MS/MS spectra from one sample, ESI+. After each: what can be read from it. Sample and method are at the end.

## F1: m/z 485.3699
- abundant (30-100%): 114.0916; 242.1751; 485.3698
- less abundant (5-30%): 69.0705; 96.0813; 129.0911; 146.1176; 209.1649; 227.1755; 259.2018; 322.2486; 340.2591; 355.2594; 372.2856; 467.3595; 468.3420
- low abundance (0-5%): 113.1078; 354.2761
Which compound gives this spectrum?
Likely formula C25H48N4O5 ([M+H]+, ion C25H49N4O5+). Class: Carboxylic acids and derivatives. Observed at 3.6 min.
Chance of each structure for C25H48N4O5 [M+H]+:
COC(=O)CCCCCNC(=O)CCCCCNC(=O)CCCCCNC(=O)CCCCCN (in silico) 0.21
none of these 0.79
Peak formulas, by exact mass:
485.3698 C25H49N4O5+ precursor
467.3595 C25H47N4O4+ (H2O lost)
372.2856 C19H38N3O4+ (C6H11NO lost)
355.2594 C19H35N2O4+ (C6H14N2O lost)
354.2761 C19H36N3O3+ (C6H13NO2 lost)
259.2018 C13H27N2O3+
242.1751 C13H24NO3+
227.1755 C12H23N2O2+
209.1649 C12H21N2O+
146.1176 C7H16NO2+
129.0911 C7H13O2+
114.0916 C6H12NO+
113.1078 C6H13N2+
96.0813 C6H10N+
69.0705 C5H9+

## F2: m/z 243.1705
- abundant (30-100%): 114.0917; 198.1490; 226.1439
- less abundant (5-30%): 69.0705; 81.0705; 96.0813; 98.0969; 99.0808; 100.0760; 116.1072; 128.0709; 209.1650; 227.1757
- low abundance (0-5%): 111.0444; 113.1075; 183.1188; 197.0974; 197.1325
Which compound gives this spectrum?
Ion formula C12H23N2O3+; adduct and structure open. Observed at 3.6 min.
Peak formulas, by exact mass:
226.1439 C12H20NO3+ (NH3 lost)
198.1490 C11H20NO2+ (CH3NO lost)
128.0709 C6H10NO2+ (C6H13NO lost)
116.1072 C6H14NO+ (C6H9NO2 lost)
114.0917 C6H12NO+ (C6H11NO2 lost)
111.0444 C6H7O2+ (C6H16N2O lost)
100.0760 C5H10NO+ (C7H13NO2 lost)
99.0808 C6H11O+ (C6H12N2O2 lost)
98.0969 C6H12N+ (C6H11NO3 lost)
96.0813 C6H10N+ (C6H13NO3 lost)
81.0705 C6H9+ (C6H14N2O3 lost)
69.0705 C5H9+ (C7H14N2O3 lost)

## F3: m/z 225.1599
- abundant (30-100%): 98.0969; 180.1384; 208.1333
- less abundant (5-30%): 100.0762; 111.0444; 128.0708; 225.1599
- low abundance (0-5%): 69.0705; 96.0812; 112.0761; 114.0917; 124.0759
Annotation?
Ion formula C12H21N2O2+; adduct and structure open. Possibly formed in the source. Observed at 3.6 min.
Peak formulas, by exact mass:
225.1599 C12H21N2O2+ precursor
208.1333 C12H18NO2+ (NH3 lost)
180.1384 C11H18NO+ (CH3NO lost)
128.0708 C6H10NO2+ (C6H11N lost)
114.0917 C6H12NO+ (C6H9NO lost)
111.0444 C6H7O2+ (C6H14N2 lost)
100.0762 C5H10NO+ (C7H11NO lost)
98.0969 C6H12N+ (C6H9NO2 lost)

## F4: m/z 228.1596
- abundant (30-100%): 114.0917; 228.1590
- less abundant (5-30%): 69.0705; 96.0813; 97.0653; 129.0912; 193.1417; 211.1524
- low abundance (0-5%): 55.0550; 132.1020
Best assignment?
Ion formula C12H22NO3+; adduct and structure open. Observed at 3.6 min.
Peak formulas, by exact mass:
228.1590 C12H22NO3+ precursor
129.0912 C7H13O2+ (C5H9NO lost)
114.0917 C6H12NO+ (C6H10O2 lost)
97.0653 C6H9O+ (C6H13NO2 lost)
96.0813 C6H10N+ (C6H12O3 lost)
69.0705 C5H9+ (C7H13NO3 lost)

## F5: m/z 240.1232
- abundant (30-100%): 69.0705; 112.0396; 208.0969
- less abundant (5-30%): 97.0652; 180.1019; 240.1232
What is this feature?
Ion formula C12H18NO4+; adduct and structure open. Observed at 3.6 min.
Peak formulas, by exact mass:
240.1232 C12H18NO4+ precursor
208.0969 C11H14NO3+ (CH4O lost)
180.1019 C10H14NO2+ (C2H4O2 lost)
112.0396 C5H6NO2+ (C7H12O2 lost)
97.0652 C6H9O+ (C6H9NO3 lost)
69.0705 C5H9+ (C7H9NO4 lost)

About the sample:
Source given for the study: environmental samples
Mass spectrometer: Q Exactive HF
Preparation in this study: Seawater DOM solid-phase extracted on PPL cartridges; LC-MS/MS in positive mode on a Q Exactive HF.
Extract: PPL solid-phase extraction
Setting: incubation experiment E1
Material: seawater dissolved organic matter
Method: LC-MS/MS positive mode, Q Exactive HF
Title: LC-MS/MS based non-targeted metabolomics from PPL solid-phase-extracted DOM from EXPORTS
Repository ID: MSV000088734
